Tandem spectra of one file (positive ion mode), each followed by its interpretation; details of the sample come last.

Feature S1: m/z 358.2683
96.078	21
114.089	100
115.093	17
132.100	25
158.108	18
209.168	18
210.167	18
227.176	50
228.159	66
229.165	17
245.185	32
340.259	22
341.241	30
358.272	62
Ion formula probably C18H36N3O4+. Confidence 0.63. RT = 2.8 min.
Assigned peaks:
- 114.089 C6H12NO+
- 132.100 C6H14NO2+
- 227.176 C12H23N2O2+
- 228.159 C12H22NO3+
- 245.185 C12H25N2O3+
- 340.259 C18H34N3O3+ (loss of H2O)
- 341.241 C18H33N2O4+ (loss of NH3)
- 358.272 precursor
Possible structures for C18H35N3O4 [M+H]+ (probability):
- 6-[6-(6-aminohexanoylamino)hexanoylamino]hexanoic acid, NCCCCCC(=O)NCCCCCC(=O)NCCCCCC(=O)O (0.40)
- none of these (0.60)

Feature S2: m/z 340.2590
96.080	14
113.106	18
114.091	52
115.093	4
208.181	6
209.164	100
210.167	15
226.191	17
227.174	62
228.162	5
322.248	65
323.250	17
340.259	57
C18H34N3O3+; most likely C18H33N3O3 as [M+H]+. No structure assigned. Confidence 0.91. RT = 2.9 min.
Assigned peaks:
- 96.080 C6H10N+
- 113.106 C6H13N2+
- 114.091 C6H12NO+
- 209.164 C12H21N2O+
- 226.191 C12H24N3O+
- 227.174 C12H23N2O2+
- 322.248 C18H32N3O2+ (loss of H2O)
- 340.259 precursor
Possible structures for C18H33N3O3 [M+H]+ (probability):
- O=C1CCCCCNC(=O)CCCCCNC(=O)CCCCCN1 (0.57)
- none of these (0.43)

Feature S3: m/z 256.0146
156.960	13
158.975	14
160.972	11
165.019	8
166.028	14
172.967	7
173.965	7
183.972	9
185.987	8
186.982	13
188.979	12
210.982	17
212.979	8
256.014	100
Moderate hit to lamotrigine, Nc1nnc(-c2cccc(Cl)c2Cl)c(N)n1; C9H7Cl2N5 as [M+H]+. The formula is firmer than the structure. RT = 3.2 min.
Assigned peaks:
- 165.019 C8H6ClN2+ (loss of CH2ClN3)
- 172.967 C6H3Cl2N2+ (loss of C3H5N3)
- 186.982 C7H5Cl2N2+ (loss of C2H3N3)
- 256.014 precursor

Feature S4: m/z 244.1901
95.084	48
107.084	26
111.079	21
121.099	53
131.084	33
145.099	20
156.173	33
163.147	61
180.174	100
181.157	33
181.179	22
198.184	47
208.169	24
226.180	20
C13H26NO3+; most likely C13H25NO3 as [M+H]+. No structure assigned. Confidence 0.99. RT = 6.0 min.
Assigned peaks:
- 95.084 C7H11+
- 107.084 C8H11+
- 111.079 C7H11O+
- 131.084 C10H11+
- 145.099 C11H13+ (loss of C2H13NO3)
- 156.173 C10H22N+ (loss of C3H4O3)
- 163.147 C12H19+ (loss of CH7NO3)
- 180.174 C12H22N+ (loss of CH2O2 + H2O)
- 181.157 C12H21O+ (loss of CH5NO2)
- 198.184 C12H24NO+ (loss of CH2O2)
- 208.169 C13H22NO+ (loss of 2 H2O)
- 226.180 C13H24NO2+ (loss of H2O)
Possible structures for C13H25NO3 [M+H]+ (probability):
- 13-amino-13-oxotridecanoic acid, NC(=O)CCCCCCCCCCCC(=O)O (in silico) (0.19)
- 13-amino-8-oxotridecanoic acid, NCCCCCC(=O)CCCCCCC(=O)O (0.03)
- none of these (0.78)

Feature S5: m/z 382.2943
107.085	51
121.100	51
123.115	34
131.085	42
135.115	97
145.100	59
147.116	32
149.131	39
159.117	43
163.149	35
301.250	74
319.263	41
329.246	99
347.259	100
The ion is C22H40NO4+. Confidence 0.96. RT = 8.2 min.
Assigned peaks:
- 107.085 C8H11+
- 121.100 C9H13+
- 131.085 C10H11+
- 135.115 C10H15+
- 145.100 C11H13+
- 147.116 C11H15+
- 149.131 C11H17+
- 159.117 C12H15+
- 301.250 C21H33O+ (loss of CH7NO3)
- 319.263 C21H35O2+ (loss of CH5NO2)
- 329.246 C22H33O2+ (loss of 2 H2O + NH3)
- 347.259 C22H35O3+ (loss of H2O + NH3)

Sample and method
Organism or sample type: Homo sapiens
Instrument: maXis
Preparation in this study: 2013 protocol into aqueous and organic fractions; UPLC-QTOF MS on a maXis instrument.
Method: aqueous extract, maXis
Material: gastrointestinal mucosal biopsy or stool
Title: Human dataset
Tags: Human, Gastrointestinal tract
Repository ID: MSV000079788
